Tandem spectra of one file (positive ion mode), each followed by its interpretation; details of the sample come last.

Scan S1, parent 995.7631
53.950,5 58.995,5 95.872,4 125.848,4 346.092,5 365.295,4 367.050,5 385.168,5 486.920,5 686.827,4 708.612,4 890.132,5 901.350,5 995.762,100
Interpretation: No annotation. RT 836 s.

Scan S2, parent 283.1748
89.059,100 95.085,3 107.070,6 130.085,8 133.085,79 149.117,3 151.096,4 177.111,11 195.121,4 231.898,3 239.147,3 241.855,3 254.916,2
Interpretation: Hexaethylene glycol, C12H26O7, [M+H]+, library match (level 2). SMILES C(CO)OCCOCCOCCOCCOCCO. RT 847 s.
Peaks:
- 89.059 C4H9O2+
- 133.085 C6H13O3+
- 151.096 C6H15O4+
- 177.111 C8H17O4+
- 195.121 C8H19O5+ (C4H8O2 lost)
- 239.147 C10H23O6+ (C2H4O lost)

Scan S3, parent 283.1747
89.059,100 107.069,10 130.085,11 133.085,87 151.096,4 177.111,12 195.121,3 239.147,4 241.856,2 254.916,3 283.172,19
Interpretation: [M+H]+, C12H26O7, OCCOCCOCCOCCOCCOCCO, Hexaethylene glycol [level 2]. RT 851 s.
Peaks:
- 89.059 C4H9O2+
- 133.085 C6H13O3+
- 151.096 C6H15O4+
- 177.111 C8H17O4+
- 195.121 C8H19O5+ (C4H8O2 lost)
- 239.147 C10H23O6+ (C2H4O lost)
- 283.172 C12H27O7+ precursor

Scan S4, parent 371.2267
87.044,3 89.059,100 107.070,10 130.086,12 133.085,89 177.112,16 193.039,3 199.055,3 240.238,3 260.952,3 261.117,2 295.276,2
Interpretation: Octaethylene glycol, OCCOCCOCCOCCOCCOCCOCCOCCO or a close isomer (C16H34O9, [M+H]+). Class: Organooxygen compounds. (p = 0.93). RT 853 s.
Peaks:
- 89.059 C4H9O2+
- 107.070 C4H11O3+
- 133.085 C6H13O3+
- 177.112 C8H17O4+
Ranked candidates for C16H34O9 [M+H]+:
- Octaethylene glycol, OCCOCCOCCOCCOCCOCCOCCOCCO: 46%
- something else: 54%

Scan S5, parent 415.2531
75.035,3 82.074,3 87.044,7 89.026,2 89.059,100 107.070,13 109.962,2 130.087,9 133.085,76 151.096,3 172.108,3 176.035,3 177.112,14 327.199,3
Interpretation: Nonaethylene glycol, OCCOCCOCCOCCOCCOCCOCCOCCOCCO or a close isomer (C18H38O10, [M+H]+). (p = 0.93). RT 863 s.
Peaks:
- 87.044 C4H7O2+
- 89.059 C4H9O2+
- 107.070 C4H11O3+
- 133.085 C6H13O3+
- 177.112 C8H17O4+
Ranked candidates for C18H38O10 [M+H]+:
- Nonaethylene glycol, OCCOCCOCCOCCOCCOCCOCCOCCOCCO: 46%
- something else: 54%

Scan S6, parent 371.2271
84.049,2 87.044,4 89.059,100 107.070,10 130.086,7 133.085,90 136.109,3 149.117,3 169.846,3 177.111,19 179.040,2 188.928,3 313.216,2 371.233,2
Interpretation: Octaethylene glycol, OCCOCCOCCOCCOCCOCCOCCOCCO or a close isomer (C16H34O9, [M+H]+). Class: Organooxygen compounds. (p = 0.93). RT 865 s.
Peaks:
- 87.044 C4H7O2+
- 89.059 C4H9O2+
- 107.070 C4H11O3+
- 133.085 C6H13O3+
- 177.111 C8H17O4+
Ranked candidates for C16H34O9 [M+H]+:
- Octaethylene glycol, OCCOCCOCCOCCOCCOCCOCCOCCO: 46%
- something else: 54%

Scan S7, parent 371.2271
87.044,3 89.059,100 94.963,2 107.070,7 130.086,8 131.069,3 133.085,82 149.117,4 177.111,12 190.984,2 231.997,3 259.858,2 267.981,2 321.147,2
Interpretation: Octaethylene glycol, OCCOCCOCCOCCOCCOCCOCCOCCO or a close isomer (C16H34O9, [M+H]+). Class: Organooxygen compounds. (p = 0.93). RT 867 s.
Peaks:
- 89.059 C4H9O2+
- 107.070 C4H11O3+
- 133.085 C6H13O3+
- 177.111 C8H17O4+
Ranked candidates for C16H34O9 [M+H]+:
- Octaethylene glycol, OCCOCCOCCOCCOCCOCCOCCOCCO: 46%
- something else: 54%

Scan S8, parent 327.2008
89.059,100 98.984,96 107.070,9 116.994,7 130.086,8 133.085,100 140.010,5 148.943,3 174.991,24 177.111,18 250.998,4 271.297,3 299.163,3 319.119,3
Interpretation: C14H30O8, seen as [M+H]+; assigned to heptaethylene glycol, OCCOCCOCCOCCOCCOCCOCCO. (p = 0.94). RT 868 s.
Peaks:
- 89.059 C4H9O2+
- 107.070 C4H11O3+
- 133.085 C6H13O3+
- 177.111 C8H17O4+
Ranked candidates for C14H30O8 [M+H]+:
- heptaethylene glycol, OCCOCCOCCOCCOCCOCCOCCO: 94%
- something else: 6%

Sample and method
Source given for the study: environmental samples
Acquired on: LTQ Orbitrap Elite
Sample: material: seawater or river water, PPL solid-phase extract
Title: IB2020 Ocean-Air transport Non-targted MS/MS pos/neg mode (Full Dataset)
